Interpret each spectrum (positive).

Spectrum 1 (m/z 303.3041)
303.3043:100[precursor] 261.2574:5[C19H33+ loss of C3H6] 247.2417:9[C18H31+ loss of C4H8] 233.2259:7[C17H29+ loss of C5H10] 221.2258:4[C16H29+ loss of C6H10] 219.2105:8[C16H27+ loss of C6H12] 205.1949:9[C15H25+ loss of C7H14] 191.1791:10[C14H23+] 177.1636:15[C13H21+] 163.1479:27[C12H19+] 151.1480:4[C11H19+] 149.1323:50[C11H17+] 137.1323:7[C10H17+] 135.1166:70[C10H15+] 123.1165:14[C9H15+] 121.1009:48[C9H13+] 111.1165:5[C8H15+] 109.1008:24[C8H13+] 107.0852:27[C8H11+] 97.1008:9[C7H13+] 95.0852:31[C7H11+] 93.0695:19[C7H9+] 83.0852:10[C6H11+] 81.0695:25[C6H9+] 79.0540:6[C6H7+] 71.0853:3[C5H11+] 69.0696:6[C5H9+] 67.0539:7[C5H7+]
Result: Composition C22H39+; not identified further. Observed at 22.2 min.

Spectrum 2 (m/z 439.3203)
354.2510:17 353.2474:100[C24H33O2+ loss of C5H10O] 297.1850:12[C20H25O2+] 243.1379:4 195.1379:3 109.1010:4 57.0697:8[C4H9+]
Result: Composition C29H43O3+; not identified further. Observed at 21.1 min.

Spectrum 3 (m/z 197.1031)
197.1000:17 179.1053:43 179.0912:58 161.0947:11 155.0925:100[C6H11N4O+ loss of C2H2O] 151.0749:4 138.0654:4[C6H8N3O+ loss of C2H5NO] 137.0818:49[C6H9N4+ loss of C2H4O2] 135.1161:15 133.0996:10 113.0819:73[C4H9N4+ loss of C4H4O2] 107.0842:10 96.0546:8[C4H6N3+]
Result: Ion C8H13N4O2+, likely [M+H]+ of C8H12N4O2; structure open. Observed at 25.4 min.

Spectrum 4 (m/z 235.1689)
235.1686:100[precursor] 224.1574:3 217.1214:4 217.0448:4 189.1263:8[C13H17O+ loss of C2H6O] 179.1062:26[C11H15O2+ loss of C4H8] 149.0229:17
Result: Composition C15H23O2+; not identified further. Observed at 26.2 min.

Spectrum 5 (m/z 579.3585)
453.2186:11[C27H34O4P+] 327.0777:100[C18H16O4P+] 85.1008:7[C6H13+] 71.0853:10[C5H11+]
Result: Ion C36H52O4P+, likely [M+H]+ of C36H51O4P; structure open. Observed at 23.9 min.
Possible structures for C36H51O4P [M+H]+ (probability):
- bis(4-nonylphenyl) phenyl phosphate, CCCCCCCCCc1ccc(OP(=O)(Oc2ccccc2)Oc2ccc(CCCCCCCCC)cc2)cc1 (5%)
- bis(2-nonylphenyl) phenyl phosphate, CCCCCCCCCc1ccccc1OP(=O)(Oc1ccccc1)Oc1ccccc1CCCCCCCCC (5%)
- other (90%)

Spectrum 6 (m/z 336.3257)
336.3253:33[precursor] 319.2989:100[C22H39O+ loss of NH3] 301.2885:66[C22H37+ loss of H2O + NH3] 175.1479:22[C13H19+] 163.1478:20[C12H19+] 161.1322:24[C12H17+] 149.1322:30[C11H17+] 147.1166:26[C11H15+] 137.1322:28[C10H17+] 135.1165:41[C10H15+] 133.1008:25[C10H13+] 128.1066:22[C7H14NO+] 125.0958:16[C8H13O+] 123.1165:53[C9H15+] 121.1009:44[C9H13+] 119.0852:17[C9H11+] 114.0910:31[C6H12NO+] 111.1165:33[C8H15+] 111.0800:17[C7H11O+] 109.1009:75[C8H13+] 107.0853:20[C8H11+] 100.0753:21[C5H10NO+] 97.1008:63[C7H13+] 95.0852:92[C7H11+] 83.0852:69[C6H11+] 81.0695:71[C6H9+] 69.0696:37[C5H9+] 67.0539:18[C5H7+]
Result: Ion C22H42NO+, likely [M+H]+ of C22H41NO; structure open. Observed at 21.6 min.

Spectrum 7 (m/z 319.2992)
319.2988:100[precursor] 301.2885:23[C22H37+ loss of H2O] 263.2370:5[C18H31O+ loss of C4H8] 189.1635:5[C14H21+] 175.1477:6[C13H19+] 165.1636:7[C12H21+] 163.1475:5[C12H19+] 161.1322:7[C12H17+] 151.1475:13[C11H19+] 149.1321:9[C11H17+] 147.1162:6[C11H15+] 137.1321:20[C10H17+] 135.1165:17[C10H15+] 133.1010:10[C10H13+] 123.1165:40[C9H15+] 121.1009:18[C9H13+] 119.0854:7[C9H11+] 111.1164:4[C8H15+] 109.1008:63[C8H13+] 107.0854:9[C8H11+] 97.1008:11[C7H13+] 95.0851:81[C7H11+] 93.0694:7[C7H9+] 83.0851:14[C6H11+] 81.0695:57[C6H9+] 79.0537:5[C6H7+] 69.0695:6[C5H9+] 67.0539:21[C5H7+]
Result: Composition C22H39O+; not identified further. Class: Fatty Acyls. Possibly an in-source product of scan 6. Observed at 21.6 min.

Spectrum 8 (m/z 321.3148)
321.3146:100[precursor] 304.3080:8 303.3046:25[C22H39+ loss of H2O] 163.1479:9[C12H19+] 151.1480:5[C11H19+] 149.1323:16[C11H17+] 137.1323:11[C10H17+] 135.1167:21[C10H15+] 125.1323:8[C9H17+] 125.0959:7[C8H13O+] 123.1166:24[C9H15+] 121.1010:20[C9H13+] 111.1165:28[C8H15+] 111.0802:14[C7H11O+] 109.1009:38[C8H13+] 107.0853:10[C8H11+] 97.1009:61[C7H13+] 97.0645:14[C6H9O+] 95.0853:51[C7H11+] 93.0696:7[C7H9+] 85.1009:10[C6H13+] 83.0853:53[C6H11+] 81.0696:35[C6H9+] 71.0853:13[C5H11+] 69.0696:38[C5H9+] 67.0540:11[C5H7+] 57.0697:8[C4H9+] 55.0540:7[C4H7+]
Result: Composition C22H41O+; not identified further. Class: Fatty Acyls. Observed at 22.1 min.

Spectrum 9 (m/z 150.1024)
150.1023:100[precursor] 122.0312:10 112.9792:1 109.0757:31[C6H9N2+ loss of C2H3N] 68.0487:2[C4H6N+ loss of C4H6N2] 66.9491:1
Result: Composition C8H12N3+; not identified further. Observed at 26.0 min.

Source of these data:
Source given for the study: environmental samples
Mass spectrometer: Q Exactive
Preparation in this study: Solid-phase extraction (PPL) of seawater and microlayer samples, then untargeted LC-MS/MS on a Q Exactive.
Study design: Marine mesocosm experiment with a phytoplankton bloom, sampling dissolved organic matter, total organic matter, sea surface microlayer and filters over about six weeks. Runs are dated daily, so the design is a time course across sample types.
Setting: seaspray mesocosm
Extract: solid-phase extraction (PPL)
Material: sea surface microlayer
Title: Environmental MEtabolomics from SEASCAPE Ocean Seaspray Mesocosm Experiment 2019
